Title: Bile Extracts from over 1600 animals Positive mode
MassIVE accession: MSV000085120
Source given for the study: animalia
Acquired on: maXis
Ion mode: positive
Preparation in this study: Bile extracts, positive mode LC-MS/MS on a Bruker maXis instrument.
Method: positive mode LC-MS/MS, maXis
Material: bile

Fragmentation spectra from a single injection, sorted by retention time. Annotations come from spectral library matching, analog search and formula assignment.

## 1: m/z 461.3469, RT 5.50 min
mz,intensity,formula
95.0881,6,
105.0764,9,
107.0899,6,
112.0903,16,
115.0909,7,
116.0721,14,C5H10NO2+
130.1011,9,
133.1022,9,C10H13+
157.1075,9,C6H13N4O+
158.0947,40,
175.1191,55,C6H15N4O2+
203.1812,8,C15H23+
402.2968,13,C25H40NO3+ (loss of CH5N3)
461.3479,100,C26H45N4O3+ precursor
ID: [M+H]+ of C26H44N4O3. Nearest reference: FA 20:4 amide of arginine; the fit is partial. Compound class: N-acyl amide.

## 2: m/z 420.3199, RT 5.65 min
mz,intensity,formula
110.0738,100,
111.0816,10,C7H11O+
133.1026,11,C10H13+
145.1042,11,
146.9818,15,
147.1229,7,
150.1393,7,
156.0776,74,C6H10N3O2+
157.0786,8,
215.1848,6,
283.2386,7,C16H31N2O2+
284.2498,5,
321.1408,20,
339.2206,6,
ID: C24H42N3O3+; most likely C24H41N3O3 as [M+H]+. No structure assigned. Class: Carboxylic acids and derivatives. (p = 0.95)

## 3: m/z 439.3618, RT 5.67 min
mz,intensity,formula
112.0905,10,
115.0915,7,
116.0730,17,
130.1028,4,
158.0945,57,
159.0962,4,
175.1204,40,C6H15N4O2+
176.1222,3,
379.3316,4,C23H43N2O2+ (loss of CH4N2O)
380.3109,29,
381.3156,6,
422.3280,17,
423.3353,5,
439.3589,100,
ID: Level 3: C24H46N4O3 | [M+H]+ | FA 18:1 amide of arginine or isomer. Compound class: N-acyl amide.

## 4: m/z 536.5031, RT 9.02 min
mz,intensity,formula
224.2357,4,C15H30N+
236.2344,24,
237.2419,4,
250.2525,12,C17H32N+
251.2618,5,
252.2682,10,C17H34N+
254.2411,4,
262.2510,100,C18H32N+
263.2563,19,
264.2680,94,C18H34N+
265.2228,4,
265.2743,18,
280.2617,13,C18H34NO+
282.2798,14,C18H36NO+
ID: [M+H]+ of Cer 34:2;O2, C34H65NO3 (rule-based lipid annotation).

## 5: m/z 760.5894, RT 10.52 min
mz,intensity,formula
125.0037,2,
158.9678,5,CH4O7P+
184.0744,100,
185.0758,9,
200.9470,2,
216.9197,11,
218.9176,3,
226.9534,14,
352.9028,2,
ID: C42H83NO8P+; most likely C42H82NO8P as [M+H]+. No structure assigned. (p = 0.91)
